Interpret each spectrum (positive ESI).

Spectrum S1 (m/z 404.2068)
387.180 -> I=100 [C22H27O6+ (NH3 lost)];
121.065 -> I=35 [C8H9O+];
105.070 -> I=30 [C8H9+];
404.206 -> I=28 [precursor];
267.123 -> I=23 [C14H19O5+];
147.065 -> I=10 [C6H11O4+];
129.055 -> I=7 [C6H9O3+];
281.101 -> I=5 [C14H17O6+];
369.170 -> I=4 [C22H25O5+ (H2O + NH3 lost)];
69.035 -> I=4;
93.071 -> I=3
Annotation: C22H30NO6+; most likely C22H26O6 as [M+NH4]+. No structure assigned. RT = 0.5 min.
Candidates for C22H26O6 [M+NH4]+, with the chance of each: Cc1ccc(C2OC3COC(c4ccc(C)cc4)OC3C(C(O)CO)O2)cc1, p=47% | Cc1cccc(C2OC3COC(c4cccc(C)c4)OC3C(C(O)CO)O2)c1, p=6% | Cc1ccccc1C1OC2COC(c3ccccc3C)OC2C(C(O)CO)O1, p=5% | Cc1ccc(C2OCC(C3OC(c4ccc(C)cc4)OC3C(O)CO)O2)cc1, p=4% | other, p=38%

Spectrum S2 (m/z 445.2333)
445.232 -> I=100 [precursor];
387.181 -> I=63 [C22H27O6+ (C2H6N2 lost)];
59.063 -> I=45;
404.208 -> I=10 [C22H30NO6+ (C2H3N lost)];
267.122 -> I=8 [C14H19O5+];
121.065 -> I=4 [C8H9O+];
147.065 -> I=2
Annotation: Ion formula C24H33N2O6+; adduct and structure open. This ion alone may not settle the call. RT = 0.5 min

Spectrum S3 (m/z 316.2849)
299.258 -> I=100 [C18H35O3+ (NH3 lost)];
149.023 -> I=59;
281.246 -> I=25 [C18H33O2+ (H2O + NH3 lost)];
301.140 -> I=21;
313.143 -> I=20;
205.085 -> I=17;
263.236 -> I=12 [C18H31O+ (2 H2O + NH3 lost)];
245.226 -> I=9 [C18H29+ (H9NO3 lost)];
316.287 -> I=6 [precursor];
141.127 -> I=5 [C9H17O+];
253.252 -> I=4 [C17H33O+ (CH5NO2 lost)];
235.242 -> I=4;
155.142 -> I=3;
57.072 -> I=3;
123.116 -> I=3;
71.087 -> I=3;
95.086 -> I=3
Annotation: C18H38NO3+; most likely C18H34O3 as [M+NH4]+. No structure assigned. RT = 1.1 min.
Candidates for C18H34O3 [M+NH4]+, with the chance of each: 10-Oxooctadecanoic acid, CCCCCCCCC(=O)CCCCCCCCC(=O)O, p=11% | FA 18:1+1O, CCCCCCCCC1OC1CCCCCCCC(=O)O, p=11% | 9-Oxooctadecanoic acid, CCCCCCCCCC(=O)CCCCCCCC(=O)O, p=10% | 12-Oxooctadecanoic acid, CCCCCCC(=O)CCCCCCCCCCC(=O)O, p=4% | 11-Oxooctadecanoic acid, CCCCCCCC(=O)CCCCCCCCCC(=O)O, p=4% | other, p=60%

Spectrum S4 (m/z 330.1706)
149.023 -> I=100 [C8H5O3+];
313.143 -> I=59 [C19H21O4+ (NH3 lost)];
91.055 -> I=59 [C7H7+];
205.085 -> I=39 [C12H13O3+];
299.258 -> I=31;
300.261 -> I=12;
317.113 -> I=7;
281.248 -> I=4;
239.072 -> I=4;
301.140 -> I=4;
263.237 -> I=3
Annotation: Benzyl butyl phthalate, CCCCOC(=O)c1ccccc1C(=O)OCc1ccccc1 or a close isomer (C19H20O4, [M+NH4]+). Class: Benzene and substituted derivatives. RT = 1.1 min.
Candidates for C19H20O4 [M+NH4]+, with the chance of each: Benzyl butyl phthalate, CCCCOC(=O)c1ccccc1C(=O)OCc1ccccc1, p=97% | other, p=3%

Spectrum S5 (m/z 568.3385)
568.341 -> I=100 [precursor];
473.266 -> I=48 [C24H42O7P+ (C6H9N lost)];
184.074 -> I=42 [C5H15NO4P+];
542.423 -> I=40;
465.226 -> I=13 [C24H36NO6P+•];
371.230 -> I=10;
542.341 -> I=6 [C29H51O7P+•];
550.333 -> I=5 [C30H49NO6P+ (H2O lost)];
449.346 -> I=5;
405.171 -> I=4;
525.183 -> I=4;
525.392 -> I=3;
449.184 -> I=3;
456.245 -> I=2;
486.372 -> I=2;
104.107 -> I=2;
473.360 -> I=2;
177.112 -> I=2
Annotation: Fragments are those of a lysophosphatidylcholine. Mass fits LPC 22:6, C30H50NO7P, as [M+H]+. RT = 1.3 min

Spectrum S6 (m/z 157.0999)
142.077 -> I=100 [C11H10+•];
141.069 -> I=81 [C11H9+ (CH4 lost)];
157.102 -> I=55 [precursor];
115.055 -> I=32 [C9H7+ (C3H6 lost)];
129.067 -> I=5;
128.062 -> I=3
Annotation: Ion formula C12H13+; adduct and structure open. RT = 1.5 min

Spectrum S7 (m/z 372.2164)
159.116 -> I=100 [C12H15+];
314.342 -> I=37;
133.065 -> I=32 [C9H9O+];
361.177 -> I=32;
189.128 -> I=24 [C13H17O+];
205.123 -> I=21 [C13H17O2+];
355.191 -> I=13 [C22H27O4+ (NH3 lost)];
372.221 -> I=7 [precursor];
355.115 -> I=5;
144.095 -> I=5;
323.251 -> I=4;
119.087 -> I=4;
131.087 -> I=3;
355.291 -> I=3;
309.186 -> I=3
Annotation: C22H30NO4+; most likely C22H26O4 as [M+NH4]+. No structure assigned. RT = 1.5 min

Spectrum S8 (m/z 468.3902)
468.390 -> I=100 [precursor];
283.175 -> I=77 [C12H27O7+];
451.363 -> I=23 [C24H51O7+ (NH3 lost)];
133.086 -> I=16;
426.357 -> I=12;
177.112 -> I=10;
89.060 -> I=8;
445.193 -> I=4;
239.148 -> I=3
Annotation: C24H54NO7+; most likely C24H50O7 as [M+NH4]+. No structure assigned. Class: Organooxygen compounds. RT = 1.6 min.
Candidates for C24H50O7 [M+NH4]+, with the chance of each: Hexaethylene glycol monododecyl ether, CCCCCCCCCCCCOCCOCCOCCOCCOCCOCCO, p=45% | CCCCCCCCCCC(C)OCCOCCOCCOCCOCCOCCO (in silico), p=4% | CCCCCCCC(CCCC)OCCOCCOCCOCCOCCOCCO, p=3% | other, p=48%

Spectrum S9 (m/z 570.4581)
570.457 -> I=100 [precursor];
371.228 -> I=41 [C16H35O9+];
133.086 -> I=10 [C6H13O3+];
177.112 -> I=7 [C8H17O4+];
553.430 -> I=6 [C29H61O9+ (NH3 lost)];
89.061 -> I=4 [C4H9O2+];
512.357 -> I=2;
327.203 -> I=2 [C14H31O8+];
487.204 -> I=2;
552.324 -> I=2;
221.138 -> I=2 [C10H21O5+];
283.175 -> I=1
Annotation: C29H64NO9+; most likely C29H60O9 as [M+NH4]+. No structure assigned. Class: Organooxygen compounds. RT = 1.8 min.
Candidates for C29H60O9 [M+NH4]+, with the chance of each: CCCCCCCCCCCC(C)OCCOCCOCCOCCOCCOCCOCCOCCO, p=23% | CCCCCCCCCCCCCOCCOCCOCCOCCOCCOCCOCCOCCO, p=6% | CCCCCCC(CCCCCC)OCCOCCOCCOCCOCCOCCOCCOCCO (in silico), p=3% | other, p=68%

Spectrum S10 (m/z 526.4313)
526.432 -> I=100 [precursor];
327.202 -> I=53 [C14H31O8+];
133.087 -> I=14;
509.404 -> I=11 [C27H57O8+ (NH3 lost)];
177.112 -> I=7;
516.365 -> I=6;
89.061 -> I=5;
457.288 -> I=3;
283.176 -> I=2 [C12H27O7+];
221.138 -> I=2;
239.149 -> I=2
Annotation: C27H60NO8+; most likely C27H56O8 as [M+NH4]+. No structure assigned. Class: Organooxygen compounds. RT = 1.9 min

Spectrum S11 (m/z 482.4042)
482.405 -> I=100 [precursor];
283.176 -> I=71 [C12H27O7+];
465.379 -> I=22 [C25H53O7+ (NH3 lost)];
133.086 -> I=15;
177.112 -> I=9;
89.061 -> I=7;
195.122 -> I=3;
239.149 -> I=3
Annotation: C25H56NO7+; most likely C25H52O7 as [M+NH4]+. No structure assigned. Class: Organooxygen compounds. RT = 2.0 min.
Candidates for C25H52O7 [M+NH4]+, with the chance of each: CCCCCCCCCCCCCOCCOCCOCCOCCOCCOCCO, p=22% | CCCCCCCCCCCC(C)OCCOCCOCCOCCOCCOCCO (in silico), p=10% | other, p=68%

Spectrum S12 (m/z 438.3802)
239.149 -> I=100 [C10H23O6+];
438.379 -> I=85 [precursor];
421.353 -> I=50 [C23H49O6+ (NH3 lost)];
133.086 -> I=26;
89.061 -> I=13;
177.112 -> I=8;
353.187 -> I=7;
195.123 -> I=4;
151.096 -> I=3
Annotation: C23H52NO6+; most likely C23H48O6 as [M+NH4]+. No structure assigned. Class: Organooxygen compounds. RT = 2.1 min.
Candidates for C23H48O6 [M+NH4]+, with the chance of each: 2-[2-[2-[2-(2-tridecoxyethoxy)ethoxy]ethoxy]ethoxy]ethanol, CCCCCCCCCCCCCOCCOCCOCCOCCOCCO, p=20% | CCCCCCCCCCCC(C)OCCOCCOCCOCCOCCO (in silico), p=8% | CC(C)CC(C)CCCC(C)CCOCCOCCOCCOCCOCCO, p=3% | other, p=69%

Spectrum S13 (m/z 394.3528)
195.123 -> I=100 [C8H19O5+];
377.326 -> I=67 [C21H45O5+ (NH3 lost)];
394.353 -> I=40 [precursor];
133.086 -> I=16;
89.061 -> I=11;
177.112 -> I=6;
151.096 -> I=4 [C6H15O4+]
Annotation: C21H48NO5+; most likely C21H44O5 as [M+NH4]+. No structure assigned. Class: Organooxygen compounds. RT = 2.2 min.
Candidates for C21H44O5 [M+NH4]+, with the chance of each: 2-[2-[2-(2-tridecoxyethoxy)ethoxy]ethoxy]ethanol, CCCCCCCCCCCCCOCCOCCOCCOCCO, p=26% | 2-[2-[2-[2-(11-methyldodecoxy)ethoxy]ethoxy]ethoxy]ethanol, CC(C)CCCCCCCCCCOCCOCCOCCOCCO, p=3% | other, p=71%

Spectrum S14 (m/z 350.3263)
151.097 -> I=100 [C6H15O4+];
333.299 -> I=23 [C19H41O4+ (NH3 lost)];
89.061 -> I=16;
350.326 -> I=15 [precursor];
301.140 -> I=15;
301.211 -> I=12;
133.086 -> I=7;
313.208 -> I=6;
331.216 -> I=3
Annotation: C19H44NO4+; most likely C19H40O4 as [M+NH4]+. No structure assigned. Class: Organooxygen compounds. RT = 2.2 min.
Candidates for C19H40O4 [M+NH4]+, with the chance of each: 2-[2-(2-tridecoxyethoxy)ethoxy]ethanol, CCCCCCCCCCCCCOCCOCCOCCO, p=50% | other, p=50%

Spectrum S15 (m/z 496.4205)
496.421 -> I=100 [precursor];
283.175 -> I=67 [C12H27O7+];
492.346 -> I=43;
479.394 -> I=20 [C26H55O7+ (NH3 lost)];
133.086 -> I=15;
177.112 -> I=9;
89.061 -> I=7;
239.149 -> I=3;
433.269 -> I=2
Annotation: C26H58NO7+; most likely C26H54O7 as [M+NH4]+. No structure assigned. Class: Organooxygen compounds. RT = 2.4 min.
Candidates for C26H54O7 [M+NH4]+, with the chance of each: 3,6,9,12,15,18-Hexaoxadotriacontan-1-ol, CCCCCCCCCCCCCCOCCOCCOCCOCCOCCOCCO, p=30% | CCCCCCCCCCCCC(C)OCCOCCOCCOCCOCCOCCO (in silico), p=7% | other, p=63%

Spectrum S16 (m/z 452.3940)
239.149 -> I=100 [C10H23O6+];
452.396 -> I=90 [precursor];
435.369 -> I=42 [C24H51O6+ (NH3 lost)];
133.087 -> I=22;
89.061 -> I=9;
177.112 -> I=7;
437.196 -> I=5
Annotation: C24H54NO6+; most likely C24H50O6 as [M+NH4]+. No structure assigned. Class: Organooxygen compounds. RT = 2.5 min.
Candidates for C24H50O6 [M+NH4]+, with the chance of each: CCCCCCCCCCCCCCOCCOCCOCCOCCOCCO, p=43% | CCCCCCCCCCCCC(C)OCCOCCOCCOCCOCCO (in silico), p=5% | other, p=52%

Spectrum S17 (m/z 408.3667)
195.123 -> I=100 [C8H19O5+];
342.375 -> I=98;
391.344 -> I=53 [C22H47O5+ (NH3 lost)];
408.369 -> I=37 [precursor];
133.086 -> I=16;
89.061 -> I=11;
177.112 -> I=5;
151.097 -> I=3
Annotation: C22H50NO5+; most likely C22H46O5 as [M+NH4]+. No structure assigned. Class: Organooxygen compounds. RT = 2.5 min.
Candidates for C22H46O5 [M+NH4]+, with the chance of each: 2-[2-[2-(2-tetradecoxyethoxy)ethoxy]ethoxy]ethanol, CCCCCCCCCCCCCCOCCOCCOCCOCCO, p=50% | other, p=50%

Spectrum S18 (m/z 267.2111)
267.211 -> I=100 [precursor];
197.134 -> I=17 [C15H17+ (C5H10 lost)];
185.135 -> I=14;
211.148 -> I=12 [C16H19+ (C4H8 lost)];
169.101 -> I=10 [C13H13+ (C7H14 lost)];
119.086 -> I=10 [C9H11+];
145.100 -> I=10;
155.086 -> I=7 [C12H11+];
131.084 -> I=7;
183.117 -> I=6 [C14H15+ (C6H12 lost)];
157.101 -> I=6 [C12H13+];
167.087 -> I=6 [C13H11+];
156.092 -> I=5;
133.102 -> I=5 [C10H13+];
143.088 -> I=5;
182.110 -> I=5 [C14H14+•];
153.068 -> I=5;
141.070 -> I=4 [C11H9+]
Annotation: Ion formula C20H27+; adduct and structure open. RT = 2.6 min

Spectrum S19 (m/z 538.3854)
538.386 -> I=100 [precursor];
184.074 -> I=28 [C5H15NO4P+];
473.261 -> I=13;
319.288 -> I=12;
358.295 -> I=11 [C20H40NO4+];
413.269 -> I=9 [C19H42O7P+];
520.376 -> I=6 [C27H55NO6P+ (H2O lost)];
301.137 -> I=5;
104.108 -> I=4 [C5H14NO+];
342.369 -> I=4;
405.368 -> I=3;
422.386 -> I=3;
366.269 -> I=3;
413.325 -> I=3;
358.368 -> I=3 [C22H48NO2+];
283.264 -> I=2 [C18H35O2+];
124.999 -> I=2;
353.272 -> I=2
Annotation: Fragments are those of a lysophosphatidylcholine. Mass fits LPC 19:0, C27H56NO7P, as [M+H]+. RT = 2.8 min

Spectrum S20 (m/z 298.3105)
284.295 -> I=100 [C18H38NO+ (CH2 lost)];
298.311 -> I=26 [precursor];
149.023 -> I=19;
151.028 -> I=14;
150.028 -> I=12;
281.167 -> I=5
Annotation: Ion formula C19H40NO+; adduct and structure open. RT = 3.3 min

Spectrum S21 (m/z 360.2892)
360.290 -> I=100 [precursor];
163.075 -> I=92 [C10H11O2+];
324.324 -> I=82;
131.085 -> I=24 [C10H11+];
324.229 -> I=19;
145.102 -> I=17 [C11H13+];
301.145 -> I=16;
343.155 -> I=14;
147.117 -> I=14 [C11H15+];
133.102 -> I=14 [C10H13+];
173.134 -> I=14 [C13H17+];
161.132 -> I=12 [C12H17+];
157.101 -> I=11 [C12H13+];
343.262 -> I=11 [C23H35O2+ (NH3 lost)];
289.204 -> I=10 [C18H27NO2+•];
171.119 -> I=10;
187.148 -> I=10 [C14H19+];
117.070 -> I=10 [C9H9+]
Annotation: Ion formula C23H38NO2+; adduct and structure open. RT = 3.7 min

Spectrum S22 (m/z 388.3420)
371.316 -> I=100 [C22H43O4+ (NH3 lost)];
129.055 -> I=43 [C6H9O3+];
147.065 -> I=36 [C6H11O4+];
259.191 -> I=32 [C14H27O4+];
241.180 -> I=20;
111.044 -> I=8 [C6H7O2+];
388.341 -> I=6 [precursor];
371.220 -> I=4;
101.060 -> I=4;
71.087 -> I=4
Annotation: Ion formula C22H46NO4+; adduct and structure open. Class: Fatty Acyls. RT = 4.2 min

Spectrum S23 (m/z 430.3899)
430.389 -> I=100 [precursor];
174.148 -> I=17 [C9H20NO2+];
297.278 -> I=13 [C19H37O2+];
338.343 -> I=8 [C22H44NO+ (C3H8O3 lost)];
156.138 -> I=4 [C9H18NO+];
405.303 -> I=3;
413.362 -> I=2 [C25H49O4+ (NH3 lost)];
369.267 -> I=1;
395.356 -> I=1;
412.376 -> I=1;
411.279 -> I=1;
321.318 -> I=1 [C22H41O+];
338.222 -> I=1
Annotation: Ion formula C25H52NO4+; adduct and structure open. Class: Fatty Acyls. RT = 4.3 min

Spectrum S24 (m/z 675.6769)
338.342 -> I=100 [C22H44NO+];
675.677 -> I=52 [precursor];
321.316 -> I=16 [C22H41O+];
303.305 -> I=7 [C22H39+]
Annotation: Ion formula C44H87N2O2+; adduct and structure open. Class: Fatty Acyls. RT = 4.5 min

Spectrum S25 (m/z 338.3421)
338.342 -> I=100 [precursor];
321.316 -> I=33 [C22H41O+ (NH3 lost)];
303.305 -> I=20 [C22H39+ (H2O + NH3 lost)];
135.117 -> I=6 [C10H15+];
83.087 -> I=5;
149.132 -> I=5 [C11H17+];
97.103 -> I=5;
69.072 -> I=5;
121.101 -> I=4 [C9H13+];
163.148 -> I=4 [C12H19+];
95.087 -> I=3;
57.073 -> I=3;
81.072 -> I=3;
111.118 -> I=3 [C8H15+];
128.107 -> I=3 [C7H14NO+];
254.247 -> I=3 [C16H32NO+ (C6H12 lost)];
268.262 -> I=3;
123.117 -> I=3 [C9H15+]
Annotation: Ion formula C22H44NO+; adduct and structure open. Class: Fatty Acyls. RT = 4.5 min

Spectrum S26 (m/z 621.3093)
621.312 -> I=100 [precursor];
509.187 -> I=50 [C25H35O7P2+];
565.250 -> I=35 [C29H43O7P2+ (C4H8 lost)];
453.124 -> I=17 [C21H27O7P2+];
335.179 -> I=11;
279.116 -> I=10;
223.053 -> I=9 [C11H12O3P+];
271.207 -> I=7 [C19H27O+];
433.155 -> I=4 [C19H31O7P2+];
397.061 -> I=3 [C17H19O7P2+];
215.144 -> I=3 [C15H19O+];
619.333 -> I=2;
297.126 -> I=2
Annotation: C33H51O7P2+; most likely C33H50O7P2 as [M+H]+. No structure assigned. Class: Benzene and substituted derivatives. RT = 4.8 min.
Candidates for C33H50O7P2 [M+H]+, with the chance of each: CC(C)(C)c1ccc(OP2OCC3(CO2)COP(=O)(Oc2ccc(C(C)(C)C)cc2C(C)(C)C)OC3)c(C(C)(C)C)c1, p=30% | CC(C)(C)c1ccc(OP2(=O)OCC3(CO2)COP(=O)(c2ccc(C(C)(C)C)cc2C(C)(C)C)OC3)c(C(C)(C)C)c1 (in silico), p=4% | other, p=66%

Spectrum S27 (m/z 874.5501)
597.490 -> I=100;
857.516 -> I=24 [C45H78O13P+ (NH3 lost)];
419.315 -> I=10 [C26H43O4+];
313.275 -> I=6 [C19H37O3+]
Annotation: C45H81NO13P+; most likely C45H77O13P as [M+NH4]+. No structure assigned. Class: Glycerophospholipids. RT = 4.9 min

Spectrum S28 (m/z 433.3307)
149.024 -> I=100 [C8H5O3+];
391.284 -> I=19 [C24H39O4+ (C3H6 lost)];
433.335 -> I=12 [precursor];
167.035 -> I=7 [C8H7O4+];
279.159 -> I=5 [C16H23O4+];
71.088 -> I=5;
85.103 -> I=4
Annotation: Ion formula C27H45O4+; adduct and structure open. RT = 5.0 min

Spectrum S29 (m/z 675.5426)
675.545 -> I=100 [precursor];
184.074 -> I=69 [C5H15NO4P+];
455.317 -> I=17;
433.332 -> I=9;
491.383 -> I=7;
391.285 -> I=7;
607.397 -> I=6;
607.428 -> I=2;
520.406 -> I=2;
607.469 -> I=2
Annotation: sphingomyelin; SM 32:1;O2; C37H75N2O6P; [M+H]+. RT = 5.1 min

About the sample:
Sample metadata: run type: pooled QC
Dataset: Metabolomics Workbench ST000682 - GNPS - Retinal tissue knockout to study efflux of cholesterol (AGCA1/G1 double KO - TY and LysM cre) - part II
MassIVE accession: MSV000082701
